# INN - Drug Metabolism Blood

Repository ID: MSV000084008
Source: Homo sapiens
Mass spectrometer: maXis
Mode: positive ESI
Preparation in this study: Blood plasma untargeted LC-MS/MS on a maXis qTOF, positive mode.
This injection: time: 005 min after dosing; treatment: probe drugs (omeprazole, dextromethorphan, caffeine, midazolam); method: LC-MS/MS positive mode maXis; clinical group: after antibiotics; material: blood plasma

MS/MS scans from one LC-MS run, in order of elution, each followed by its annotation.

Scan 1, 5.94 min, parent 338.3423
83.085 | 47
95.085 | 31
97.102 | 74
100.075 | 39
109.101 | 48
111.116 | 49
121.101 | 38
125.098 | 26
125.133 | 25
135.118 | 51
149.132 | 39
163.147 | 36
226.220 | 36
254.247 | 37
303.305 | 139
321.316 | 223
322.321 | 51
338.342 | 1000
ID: [M+H]+ of FA 22:1 amide, C22H43NO; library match, given at the level the spectrum supports.
Peak formulas, by exact mass: 83.085 C6H11+; 95.085 C7H11+; 97.102 C7H13+; 100.075 C5H10NO+; 109.101 C8H13+; 111.116 C8H15+; 121.101 C9H13+; 125.098 C8H13O+; 125.133 C9H17+; 135.118 C10H15+; 149.132 C11H17+; 163.147 C12H19+; 254.247 C16H32NO+ loss of C6H12; 303.305 C22H39+ loss of H2O + NH3; 321.316 C22H41O+ loss of NH3; 338.342 C22H44NO+ (precursor)

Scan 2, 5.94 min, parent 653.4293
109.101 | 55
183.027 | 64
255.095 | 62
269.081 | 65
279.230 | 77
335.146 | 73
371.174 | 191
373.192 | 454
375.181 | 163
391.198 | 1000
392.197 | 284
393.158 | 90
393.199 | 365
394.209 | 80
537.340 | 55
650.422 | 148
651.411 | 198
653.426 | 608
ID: Unassigned.

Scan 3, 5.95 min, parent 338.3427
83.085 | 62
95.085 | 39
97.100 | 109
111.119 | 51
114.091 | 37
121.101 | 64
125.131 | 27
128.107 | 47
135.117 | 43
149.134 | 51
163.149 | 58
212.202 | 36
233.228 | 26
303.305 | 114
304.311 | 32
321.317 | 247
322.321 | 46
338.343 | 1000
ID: C22H44NO+; most likely C22H43NO as [M+H]+. No structure assigned.
Peak formulas, by exact mass: 83.085 C6H11+; 95.085 C7H11+; 97.100 C7H13+; 111.119 C8H15+; 114.091 C6H12NO+; 121.101 C9H13+; 125.131 C9H17+; 128.107 C7H14NO+; 135.117 C10H15+; 163.149 C12H19+; 212.202 C13H26NO+; 303.305 C22H39+ loss of H2O + NH3; 321.317 C22H41O+ loss of NH3; 338.343 C22H44NO+ (precursor)

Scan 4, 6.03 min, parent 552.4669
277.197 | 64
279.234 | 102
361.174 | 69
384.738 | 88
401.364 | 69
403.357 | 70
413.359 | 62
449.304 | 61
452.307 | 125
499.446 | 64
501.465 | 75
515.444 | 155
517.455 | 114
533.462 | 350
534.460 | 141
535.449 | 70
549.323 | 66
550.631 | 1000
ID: Unassigned.

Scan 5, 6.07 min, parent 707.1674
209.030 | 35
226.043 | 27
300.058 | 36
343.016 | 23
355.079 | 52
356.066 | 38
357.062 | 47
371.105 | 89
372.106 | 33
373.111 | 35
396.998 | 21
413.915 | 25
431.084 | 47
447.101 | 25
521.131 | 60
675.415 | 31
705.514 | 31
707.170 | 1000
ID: Unassigned.

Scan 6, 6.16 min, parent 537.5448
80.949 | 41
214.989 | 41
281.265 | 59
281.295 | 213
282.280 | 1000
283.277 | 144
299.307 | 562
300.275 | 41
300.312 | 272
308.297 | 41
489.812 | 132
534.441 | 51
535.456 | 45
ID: No annotation.

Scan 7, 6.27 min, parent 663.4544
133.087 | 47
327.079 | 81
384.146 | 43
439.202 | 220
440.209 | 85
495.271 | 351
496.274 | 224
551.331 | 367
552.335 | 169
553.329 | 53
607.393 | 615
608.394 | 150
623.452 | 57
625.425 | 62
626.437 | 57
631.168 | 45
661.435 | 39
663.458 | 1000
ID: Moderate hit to Tris(2,4-di-tert-butylphenyl)phosphate, CC(C)(C)c1ccc(OP(=O)(Oc2ccc(C(C)(C)C)cc2C(C)(C)C)Oc2ccc(C(C)(C)C)cc2C(C)(C)C)c(C(C)(C)C)c1; C42H63O4P as [M+H]+. The formula is firmer than the structure.
Peak formulas, by exact mass: 439.202 C26H32O4P+; 495.271 C30H40O4P+; 551.331 C34H48O4P+; 607.393 C38H56O4P+ loss of C4H8; 663.458 C42H64O4P+ (precursor)

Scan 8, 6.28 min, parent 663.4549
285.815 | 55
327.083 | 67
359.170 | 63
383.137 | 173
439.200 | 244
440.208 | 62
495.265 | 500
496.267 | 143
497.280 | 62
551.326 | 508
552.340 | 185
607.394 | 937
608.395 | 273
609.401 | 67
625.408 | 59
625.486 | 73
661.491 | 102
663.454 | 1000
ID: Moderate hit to Tris(2,4-di-tert-butylphenyl)phosphate, CC(C)(C)c1ccc(OP(=O)(Oc2ccc(C(C)(C)C)cc2C(C)(C)C)Oc2ccc(C(C)(C)C)cc2C(C)(C)C)c(C(C)(C)C)c1; C42H63O4P as [M+H]+. The formula is firmer than the structure.
Peak formulas, by exact mass: 383.137 C22H24O4P+; 439.200 C26H32O4P+; 495.265 C30H40O4P+; 551.326 C34H48O4P+; 607.394 C38H56O4P+ loss of C4H8; 663.454 C42H64O4P+ (precursor)
